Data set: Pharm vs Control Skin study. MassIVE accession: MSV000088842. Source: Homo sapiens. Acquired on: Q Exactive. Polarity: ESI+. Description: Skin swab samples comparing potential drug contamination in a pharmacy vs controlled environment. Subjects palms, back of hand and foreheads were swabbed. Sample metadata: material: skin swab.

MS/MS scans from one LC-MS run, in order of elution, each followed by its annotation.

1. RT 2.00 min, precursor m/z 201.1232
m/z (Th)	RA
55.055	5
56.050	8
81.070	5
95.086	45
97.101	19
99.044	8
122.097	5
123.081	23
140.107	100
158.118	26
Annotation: Composition C9H17N2O3+; not identified further.
Peaks: 158.118 = C8H16NO2+ loss of HNCO; 140.107 = C8H14NO+ loss of CH3NO2; 123.081 = C8H11O+ loss of CH6N2O2; 122.097 = C8H12N+ loss of CH5NO3; 99.044 = C5H7O2+; 97.101 = C7H13+; 95.086 = C7H11+; 81.070 = C6H9+; 56.050 = C3H6N+; 55.055 = C4H7+

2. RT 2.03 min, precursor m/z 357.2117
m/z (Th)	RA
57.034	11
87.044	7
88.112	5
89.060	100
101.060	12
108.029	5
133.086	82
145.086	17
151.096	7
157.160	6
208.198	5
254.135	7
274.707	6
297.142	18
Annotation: C15H33O9+; most likely C15H32O9 as [M+H]+. No structure assigned. Class: Glycerolipids.
Structure candidates for C15H32O9 [M+H]+, most likely first: 1,3-bis[2-[2-(2-hydroxyethoxy)ethoxy]ethoxy]propan-2-ol, OCCOCCOCCOCC(O)COCCOCCOCCO: 0.15; none of these: 0.85
Peaks: 157.160 = C10H21O+; 151.096 = C6H15O4+; 145.086 = C7H13O3+; 133.086 = C6H13O3+; 101.060 = C5H9O2+; 89.060 = C4H9O2+; 87.044 = C4H7O2+; 57.034 = C3H5O+

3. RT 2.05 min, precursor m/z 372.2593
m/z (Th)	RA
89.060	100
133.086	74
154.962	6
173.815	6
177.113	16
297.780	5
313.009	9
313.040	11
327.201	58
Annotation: C16H38NO8+; most likely C16H34O8 as [M+NH4]+. No structure assigned. Class: Organooxygen compounds.
Structure candidates for C16H34O8 [M+NH4]+, most likely first: CCOCCOCCOCCOCCOCCOCCOCCO: 0.20; none of these: 0.80
Peaks: 327.201 = C14H31O8+ loss of C2H7N; 177.113 = C8H17O4+; 133.086 = C6H13O3+; 89.060 = C4H9O2+

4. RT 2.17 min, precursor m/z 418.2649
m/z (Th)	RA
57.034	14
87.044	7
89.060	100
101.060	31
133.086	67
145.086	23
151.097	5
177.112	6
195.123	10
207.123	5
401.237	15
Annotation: C17H40NO10+; most likely C17H36O10 as [M+NH4]+. No structure assigned. Class: Glycerolipids.
Structure candidates for C17H36O10 [M+NH4]+, most likely first: OCCOCCOCCOCCOCCOCC(O)COCCOCCO (in silico): 0.08; OCCOCCOCCOCCOCC(O)COCCOCCOCCO (in silico): 0.07; none of these: 0.85
Peaks: 207.123 = C9H19O5+; 195.123 = C8H19O5+; 177.112 = C8H17O4+; 151.097 = C6H15O4+; 145.086 = C7H13O3+; 133.086 = C6H13O3+; 101.060 = C5H9O2+; 89.060 = C4H9O2+; 87.044 = C4H7O2+; 57.034 = C3H5O+

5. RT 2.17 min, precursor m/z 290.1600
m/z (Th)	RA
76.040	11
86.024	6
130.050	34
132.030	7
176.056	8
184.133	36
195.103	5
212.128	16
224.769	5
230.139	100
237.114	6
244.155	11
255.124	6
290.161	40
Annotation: C13H24NO6+; most likely C13H23NO6 as [M+H]+. No structure assigned. Class: Carboxylic acids and derivatives.
Peaks: 290.161 = C13H24NO6+ (precursor); 255.124 = C13H19O5+ loss of H2O + NH3; 244.155 = C12H22NO4+ loss of CH2O2; 230.139 = C11H20NO4+ loss of C2H4O2; 212.128 = C11H18NO3+ loss of C2H6O3; 195.103 = C11H15O3+ loss of C2H9NO3; 184.133 = C10H18NO2+; 176.056 = C6H10NO5+; 132.030 = C4H6NO4+; 130.050 = C5H8NO3+; 86.024 = C3H4NO2+; 76.040 = C2H6NO2+

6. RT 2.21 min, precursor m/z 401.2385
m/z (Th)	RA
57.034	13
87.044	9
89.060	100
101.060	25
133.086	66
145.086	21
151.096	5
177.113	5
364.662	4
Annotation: C17H37O10+; most likely C17H36O10 as [M+H]+. No structure assigned.
Structure candidates for C17H36O10 [M+H]+, most likely first: OCCOCCOCCOCCOCC(O)COCCOCCOCCO (in silico): 0.08; OCCOCCOCCOCCOCC(CO)OCCOCCOCCO (in silico): 0.03; none of these: 0.89
Peaks: 177.113 = C8H17O4+; 151.096 = C6H15O4+; 145.086 = C7H13O3+; 133.086 = C6H13O3+; 101.060 = C5H9O2+; 89.060 = C4H9O2+; 87.044 = C4H7O2+; 57.034 = C3H5O+

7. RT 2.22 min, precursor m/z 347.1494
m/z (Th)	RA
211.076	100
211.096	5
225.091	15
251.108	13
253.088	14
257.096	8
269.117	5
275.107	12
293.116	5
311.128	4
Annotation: C19H23O6+; most likely C19H22O6 as [M+H]+. No structure assigned.
Structure candidates for C19H22O6 [M+H]+, most likely first: Oc1ccc2cc1-c1cc(ccc1O)CC(O)C(O)CC(O)C(O)C2: 0.48; Oc1ccc2cc1-c1cc(ccc1O)CC(O)C(O)C(O)CC(O)C2: 0.08; none of these: 0.44
Peaks: 311.128 = C19H19O4+ loss of 2 H2O; 275.107 = C19H15O2+ loss of H8O4; 269.117 = C17H17O3+ loss of C2H6O3; 257.096 = C19H13O+ loss of H10O5; 251.108 = C17H15O2+ loss of C2H8O4; 225.091 = C15H13O2+; 211.096 = C11H15O4+; 211.076 = C14H11O2+

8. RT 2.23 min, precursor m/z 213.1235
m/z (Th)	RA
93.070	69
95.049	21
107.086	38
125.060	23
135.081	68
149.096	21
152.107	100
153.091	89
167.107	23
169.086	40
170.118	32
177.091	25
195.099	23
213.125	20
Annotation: Composition C10H17N2O3+; not identified further.
Peaks: 213.125 = C10H17N2O3+ (precursor); 170.118 = C9H16NO2+ loss of HNCO; 169.086 = C9H13O3+ loss of CH4N2; 153.091 = C9H13O2+ loss of CH4N2O; 152.107 = C9H14NO+ loss of CH3NO2; 135.081 = C9H11O+ loss of CH6N2O2; 125.060 = C7H9O2+ loss of C3H8N2O; 107.086 = C8H11+; 95.049 = C6H7O+; 93.070 = C7H9+

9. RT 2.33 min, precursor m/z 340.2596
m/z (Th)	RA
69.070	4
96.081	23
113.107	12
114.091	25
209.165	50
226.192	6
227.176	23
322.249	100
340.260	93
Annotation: Composition C18H34N3O3+; not identified further. Class: Lactams.
Peaks: 340.260 = C18H34N3O3+ (precursor); 322.249 = C18H32N3O2+ loss of H2O; 227.176 = C12H23N2O2+; 226.192 = C12H24N3O+; 209.165 = C12H21N2O+; 114.091 = C6H12NO+; 113.107 = C6H13N2+; 96.081 = C6H10N+; 69.070 = C5H9+

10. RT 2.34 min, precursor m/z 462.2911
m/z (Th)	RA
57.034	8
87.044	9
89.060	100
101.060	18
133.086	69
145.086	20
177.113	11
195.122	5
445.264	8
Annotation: C19H44NO11+; most likely C19H40O11 as [M+NH4]+. No structure assigned. Class: Glycerolipids.
Structure candidates for C19H40O11 [M+NH4]+, most likely first: OCCOCCOCCOCCOCC(O)COCCOCCOCCOCCO (in silico): 0.06; OCCOCCOCCOCCOCCOCC(O)COCCOCCOCCO (in silico): 0.05; none of these: 0.89
Peaks: 445.264 = C19H41O11+ loss of NH3; 195.122 = C8H19O5+; 177.113 = C8H17O4+; 145.086 = C7H13O3+; 133.086 = C6H13O3+; 101.060 = C5H9O2+; 89.060 = C4H9O2+; 87.044 = C4H7O2+; 57.034 = C3H5O+

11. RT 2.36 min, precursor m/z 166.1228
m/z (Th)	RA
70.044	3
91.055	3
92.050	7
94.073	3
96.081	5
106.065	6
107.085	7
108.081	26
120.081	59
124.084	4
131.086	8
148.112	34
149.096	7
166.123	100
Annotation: Composition C10H16NO+; not identified further.
Peaks: 166.123 = C10H16NO+ (precursor); 149.096 = C10H13O+ loss of NH3; 148.112 = C10H14N+ loss of H2O; 131.086 = C10H11+ loss of H2O + NH3; 120.081 = C8H10N+ loss of C2H6O; 108.081 = C7H10N+ loss of C3H6O; 107.085 = C8H11+ loss of C2H5NO; 106.065 = C7H8N+ loss of C3H8O; 96.081 = C6H10N+ loss of C4H6O; 92.050 = C6H6N+ loss of C4H10O; 91.055 = C7H7+ loss of C3H9NO

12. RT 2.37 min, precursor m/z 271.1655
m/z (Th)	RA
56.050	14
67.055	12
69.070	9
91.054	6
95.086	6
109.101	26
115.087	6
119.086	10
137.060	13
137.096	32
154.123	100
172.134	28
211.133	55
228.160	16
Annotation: Composition C13H23N2O4+; not identified further. Another ion of the same compound would help confirm this.
Peaks: 228.160 = C12H22NO3+ loss of HNCO; 211.133 = C12H19O3+ loss of CH4N2O; 172.134 = C9H18NO2+ loss of C4H5NO2; 154.123 = C9H16NO+; 137.096 = C9H13O+; 137.060 = C8H9O2+; 119.086 = C9H11+; 115.087 = C5H11N2O+; 109.101 = C8H13+; 95.086 = C7H11+; 91.054 = C7H7+; 69.070 = C5H9+; 67.055 = C5H7+; 56.050 = C3H6N+

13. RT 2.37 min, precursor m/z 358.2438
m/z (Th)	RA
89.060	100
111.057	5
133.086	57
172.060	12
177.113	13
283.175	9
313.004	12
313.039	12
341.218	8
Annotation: C15H36NO8+; most likely C15H32O8 as [M+NH4]+. No structure assigned. Class: Organooxygen compounds.
Structure candidates for C15H32O8 [M+NH4]+, most likely first: COCCOCCOCCOCCOCCOCCOCCO: 0.30; OCCCOCCOCCOCCOCCOCCOCCO: 0.19; CC(O)COCCOCCOCCOCCOCCOCCO: 0.17; CC(CO)OCCOCCOCCOCCOCCOCCO (in silico): 0.03; none of these: 0.31
Peaks: 341.218 = C15H33O8+ loss of NH3; 283.175 = C12H27O7+ loss of C3H9NO; 177.113 = C8H17O4+; 172.060 = C7H10NO4+; 133.086 = C6H13O3+; 89.060 = C4H9O2+

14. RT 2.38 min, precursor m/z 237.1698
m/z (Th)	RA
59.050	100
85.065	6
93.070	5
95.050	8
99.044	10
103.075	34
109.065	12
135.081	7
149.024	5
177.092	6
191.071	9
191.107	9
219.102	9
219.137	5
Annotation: C11H25O5+; most likely C11H24O5 as [M+H]+. No structure assigned. Class: Organooxygen compounds.
Peaks: 135.081 = C9H11O+; 109.065 = C7H9O+; 103.075 = C5H11O2+; 99.044 = C5H7O2+; 95.050 = C6H7O+; 93.070 = C7H9+; 85.065 = C5H9O+; 59.050 = C3H7O+

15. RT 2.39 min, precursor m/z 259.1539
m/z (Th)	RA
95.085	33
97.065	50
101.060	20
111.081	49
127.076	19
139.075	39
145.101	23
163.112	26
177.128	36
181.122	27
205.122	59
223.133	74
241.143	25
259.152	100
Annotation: Not annotated.

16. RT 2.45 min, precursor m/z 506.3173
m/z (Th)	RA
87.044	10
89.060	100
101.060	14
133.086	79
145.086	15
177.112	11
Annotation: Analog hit: undecaethylene glycol | OCCOCCOCCOCCOCCOCCOCCOCCOCCOCCOCCO | [M+NH4]+ | delta -14.0157 | -CH2. Formula C21H44O12, [M+NH4]+. Likely change: one CH2 fewer (demethylated form or lower homolog). The scaffold is a hypothesis.
Peaks: 177.112 = C8H17O4+; 133.086 = C6H13O3+; 89.060 = C4H9O2+; 87.044 = C4H7O2+

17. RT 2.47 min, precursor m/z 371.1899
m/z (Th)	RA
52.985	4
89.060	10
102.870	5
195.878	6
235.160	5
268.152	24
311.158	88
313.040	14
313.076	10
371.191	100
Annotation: No confident match or formula.

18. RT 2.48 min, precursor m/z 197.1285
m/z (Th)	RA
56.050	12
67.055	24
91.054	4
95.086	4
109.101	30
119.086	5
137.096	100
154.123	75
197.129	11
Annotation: Composition C10H17N2O2+; not identified further.
Peaks: 197.129 = C10H17N2O2+ (precursor); 154.123 = C9H16NO+ loss of HNCO; 137.096 = C9H13O+ loss of CH4N2O; 119.086 = C9H11+ loss of CH6N2O2; 109.101 = C8H13+ loss of C2H4N2O2; 95.086 = C7H11+; 91.054 = C7H7+; 67.055 = C5H7+; 56.050 = C3H6N+

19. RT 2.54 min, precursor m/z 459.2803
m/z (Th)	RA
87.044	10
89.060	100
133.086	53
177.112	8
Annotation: Best structure, with high confidence: decaethylene glycol, OCCOCCOCCOCCOCCOCCOCCOCCOCCOCCO (C20H42O11, [M+H]+). Class: Organooxygen compounds.
Structure candidates for C20H42O11 [M+H]+, most likely first: decaethylene glycol, OCCOCCOCCOCCOCCOCCOCCOCCOCCOCCO: 0.92; none of these: 0.08
Peaks: 177.112 = C8H17O4+ (*CCOCCOCCOCCO); 133.086 = C6H13O3+ (*CCOCCOCCO); 89.060 = C4H9O2+ (*CCOCCO); 87.044 = C4H7O2+

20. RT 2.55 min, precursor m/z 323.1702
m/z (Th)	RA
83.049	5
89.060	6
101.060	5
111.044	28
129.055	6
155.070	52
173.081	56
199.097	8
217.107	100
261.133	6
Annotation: Composition C14H27O8+; not identified further. Class: Fatty Acyls.
Peaks: 261.133 = C12H21O6+ loss of C2H6O2; 217.107 = C10H17O5+; 173.081 = C8H13O4+; 155.070 = C8H11O3+; 129.055 = C6H9O3+; 111.044 = C6H7O2+; 101.060 = C5H9O2+; 89.060 = C4H9O2+; 83.049 = C5H7O+

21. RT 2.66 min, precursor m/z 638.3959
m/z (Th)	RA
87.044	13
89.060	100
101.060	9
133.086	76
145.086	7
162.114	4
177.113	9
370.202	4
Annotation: C27H60NO15+; most likely C27H56O15 as [M+NH4]+. No structure assigned. Class: Glycerolipids.
Structure candidates for C27H56O15 [M+NH4]+, most likely first: OCCOCCOCCOCCOCCOCCOCCOCCOCCOCCOCCOCOCCOCCO: 0.11; OCCOCCOCCOCCOCCOCCOCC(O)COCCOCCOCCOCCOCCOCCO (in silico): 0.10; none of these: 0.79
Peaks: 177.113 = C8H17O4+; 162.114 = C7H16NO3+; 145.086 = C7H13O3+; 133.086 = C6H13O3+; 101.060 = C5H9O2+; 89.060 = C4H9O2+; 87.044 = C4H7O2+

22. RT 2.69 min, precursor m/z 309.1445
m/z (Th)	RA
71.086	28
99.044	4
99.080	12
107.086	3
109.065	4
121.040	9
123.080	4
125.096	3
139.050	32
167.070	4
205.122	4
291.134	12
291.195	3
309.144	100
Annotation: C15H21N2O5+; most likely C15H20N2O5 as [M+H]+. No structure assigned.
Peaks: 309.144 = C15H21N2O5+ (precursor); 291.134 = C15H19N2O4+ loss of H2O; 205.122 = C13H17O2+; 167.070 = C9H11O3+; 139.050 = C6H7N2O2+; 125.096 = C8H13O+; 123.080 = C8H11O+; 121.040 = C6H5N2O+; 109.065 = C7H9O+; 107.086 = C8H11+; 99.080 = C6H11O+; 99.044 = C5H7O2+; 71.086 = C5H11+

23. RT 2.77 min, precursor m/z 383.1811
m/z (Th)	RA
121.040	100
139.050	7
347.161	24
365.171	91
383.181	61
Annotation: Tentative composition C18H27N2O7+.
Peaks: 383.181 = C18H27N2O7+ (precursor); 365.171 = C18H25N2O6+ loss of H2O; 347.161 = C18H23N2O5+ loss of 2 H2O; 139.050 = C6H7N2O2+; 121.040 = C6H5N2O+

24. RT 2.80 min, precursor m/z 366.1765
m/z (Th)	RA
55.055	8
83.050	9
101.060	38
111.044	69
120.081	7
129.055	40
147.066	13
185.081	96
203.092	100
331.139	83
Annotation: C15H28NO9+; most likely C15H24O9 as [M+NH4]+. No structure assigned.
Structure candidates for C15H24O9 [M+NH4]+, most likely first: O=C(O)CCCCC(=O)OCC(CO)OC(=O)CCCCC(=O)O: 0.30; O=C(O)CCCCC(=O)OCC(O)COC(=O)CCCCC(=O)O (in silico): 0.10; none of these: 0.60
Peaks: 331.139 = C15H23O8+ loss of H2O + NH3; 203.092 = C9H15O5+; 185.081 = C9H13O4+; 147.066 = C6H11O4+; 129.055 = C6H9O3+; 111.044 = C6H7O2+; 101.060 = C5H9O2+; 83.050 = C5H7O+; 55.055 = C4H7+

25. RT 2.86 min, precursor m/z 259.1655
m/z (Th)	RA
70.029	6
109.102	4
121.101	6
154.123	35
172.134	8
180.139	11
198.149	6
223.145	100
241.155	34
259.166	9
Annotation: C12H23N2O4+; most likely C12H22N2O4 as [M+H]+. No structure assigned. Class: Fatty Acyls.
Peaks: 259.166 = C12H23N2O4+ (precursor); 241.155 = C12H21N2O3+ loss of H2O; 223.145 = C12H19N2O2+ loss of 2 H2O; 198.149 = C11H20NO2+ loss of CH3NO2; 180.139 = C11H18NO+ loss of CH5NO3; 172.134 = C9H18NO2+ loss of C3H5NO2; 154.123 = C9H16NO+; 121.101 = C9H13+; 109.102 = C8H13+; 70.029 = C3H4NO+

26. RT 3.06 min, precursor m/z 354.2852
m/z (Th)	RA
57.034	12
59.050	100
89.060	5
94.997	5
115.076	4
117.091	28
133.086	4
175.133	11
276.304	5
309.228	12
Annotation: C17H40NO6+; most likely C17H36O6 as [M+NH4]+. No structure assigned. Class: Organooxygen compounds.
Structure candidates for C17H36O6 [M+NH4]+, most likely first: CCOCC(C)OCC(C)OCC(C)OCC(C)OCC(C)O: 0.46; CCOC(C)COC(C)COC(C)COC(C)COC(C)CO: 0.29; none of these: 0.25
Peaks: 309.228 = C15H33O6+ loss of C2H7N; 175.133 = C9H19O3+; 133.086 = C6H13O3+; 117.091 = C6H13O2+; 115.076 = C6H11O2+; 94.997 = CH3O5+; 89.060 = C4H9O2+; 59.050 = C3H7O+; 57.034 = C3H5O+

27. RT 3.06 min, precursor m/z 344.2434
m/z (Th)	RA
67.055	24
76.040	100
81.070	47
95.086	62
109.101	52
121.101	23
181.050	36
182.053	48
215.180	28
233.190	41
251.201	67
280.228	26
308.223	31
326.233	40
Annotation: C18H34NO5+; most likely C18H33NO5 as [M+H]+. No structure assigned. Class: Carboxylic acids and derivatives.
Structure candidates for C18H33NO5 [M+H]+, most likely first: O=C(O)CNC(=O)CCCCCCCCC(=O)CCCCCCO (in silico): 0.09; 16-(carboxymethylamino)-16-oxohexadecanoic acid, O=C(O)CCCCCCCCCCCCCCC(=O)NCC(=O)O (in silico): 0.03; none of these: 0.88
Peaks: 326.233 = C18H32NO4+ loss of H2O; 308.223 = C18H30NO3+ loss of 2 H2O; 280.228 = C17H30NO2+ loss of CH2O2 + H2O; 251.201 = C16H27O2+ loss of C2H7NO3; 233.190 = C16H25O+; 215.180 = C16H23+; 181.050 = C9H9O4+; 121.101 = C9H13+; 109.101 = C8H13+; 95.086 = C7H11+; 81.070 = C6H9+; 76.040 = C2H6NO2+; 67.055 = C5H7+

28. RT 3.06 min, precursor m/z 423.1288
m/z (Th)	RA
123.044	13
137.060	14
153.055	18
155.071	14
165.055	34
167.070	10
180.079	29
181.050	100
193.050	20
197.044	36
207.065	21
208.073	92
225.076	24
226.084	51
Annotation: C20H23O10+; most likely C20H22O10 as [M+H]+. No structure assigned.
Structure candidates for C20H22O10 [M+H]+, most likely first: COc1cc(C(=O)C(CO)Oc2c(OC)cc(C(=O)O)cc2OC)cc(OC)c1O: 0.47; none of these: 0.53
Peaks: 226.084 = C11H14O5+•; 225.076 = C11H13O5+; 208.073 = C11H12O4+•; 207.065 = C11H11O4+; 197.044 = C9H9O5+; 193.050 = C10H9O4+; 181.050 = C9H9O4+; 180.079 = C10H12O3+•; 167.070 = C9H11O3+; 165.055 = C9H9O3+; 155.071 = C8H11O3+; 153.055 = C8H9O3+; 137.060 = C8H9O2+; 123.044 = C7H7O2+

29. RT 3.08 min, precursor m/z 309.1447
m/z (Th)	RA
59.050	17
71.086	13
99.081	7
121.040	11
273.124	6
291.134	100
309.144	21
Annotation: C15H21N2O5+; most likely C15H20N2O5 as [M+H]+. No structure assigned.
Peaks: 309.144 = C15H21N2O5+ (precursor); 291.134 = C15H19N2O4+ loss of H2O; 273.124 = C15H17N2O3+ loss of 2 H2O; 121.040 = C6H5N2O+; 99.081 = C6H11O+; 71.086 = C5H11+; 59.050 = C3H7O+

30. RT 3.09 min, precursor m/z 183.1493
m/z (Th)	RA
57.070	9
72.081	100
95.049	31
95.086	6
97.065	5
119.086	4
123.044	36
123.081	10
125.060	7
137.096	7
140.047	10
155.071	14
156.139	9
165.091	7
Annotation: C10H19N2O+; most likely C10H18N2O as [M+H]+. No structure assigned.
Peaks: 156.139 = C9H18NO+ loss of HCN; 137.096 = C9H13O+ loss of CH6N2; 123.081 = C8H11O+ loss of C2H8N2; 119.086 = C9H11+ loss of CH8N2O; 97.065 = C6H9O+ loss of C4H10N2; 95.086 = C7H11+ loss of C3H8N2O; 95.049 = C6H7O+ loss of C4H12N2; 72.081 = C4H10N+; 57.070 = C4H9+

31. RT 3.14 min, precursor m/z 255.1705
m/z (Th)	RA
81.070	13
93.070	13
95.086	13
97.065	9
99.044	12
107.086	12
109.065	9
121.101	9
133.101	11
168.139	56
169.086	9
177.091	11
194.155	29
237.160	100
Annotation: Composition C13H23N2O3+; not identified further.
Peaks: 237.160 = C13H21N2O2+ loss of H2O; 194.155 = C12H20NO+ loss of CH3NO2; 177.091 = C11H13O2+ loss of C2H10N2O; 169.086 = C9H13O3+ loss of C4H10N2; 168.139 = C10H18NO+ loss of C3H5NO2; 133.101 = C10H13+; 121.101 = C9H13+; 109.065 = C7H9O+; 107.086 = C8H11+; 99.044 = C5H7O2+; 97.065 = C6H9O+; 95.086 = C7H11+; 93.070 = C7H9+; 81.070 = C6H9+

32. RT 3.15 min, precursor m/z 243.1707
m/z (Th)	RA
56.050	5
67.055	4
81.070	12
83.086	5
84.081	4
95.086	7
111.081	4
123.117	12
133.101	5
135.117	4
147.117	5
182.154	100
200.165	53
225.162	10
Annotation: C12H23N2O3+; most likely C12H22N2O3 as [M+H]+. No structure assigned.
Peaks: 200.165 = C11H22NO2+ loss of HNCO; 182.154 = C11H20NO+ loss of CH3NO2; 147.117 = C11H15+ loss of CH8N2O3; 135.117 = C10H15+; 133.101 = C10H13+; 123.117 = C9H15+; 111.081 = C7H11O+; 95.086 = C7H11+; 84.081 = C5H10N+; 83.086 = C6H11+; 81.070 = C6H9+; 67.055 = C5H7+; 56.050 = C3H6N+

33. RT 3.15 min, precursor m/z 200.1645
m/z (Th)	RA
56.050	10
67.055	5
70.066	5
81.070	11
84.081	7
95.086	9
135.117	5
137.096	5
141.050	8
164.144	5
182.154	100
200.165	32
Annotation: Composition C11H22NO2+; not identified further. Co-elutes with 32, which gives this ion as a fragment: possibly formed in the source.
Peaks: 200.165 = C11H22NO2+ (precursor); 182.154 = C11H20NO+ loss of H2O; 164.144 = C11H18N+ loss of 2 H2O; 137.096 = C9H13O+ loss of C2H9NO; 135.117 = C10H15+ loss of CH7NO2; 95.086 = C7H11+; 84.081 = C5H10N+; 81.070 = C6H9+; 70.066 = C4H8N+; 67.055 = C5H7+; 56.050 = C3H6N+
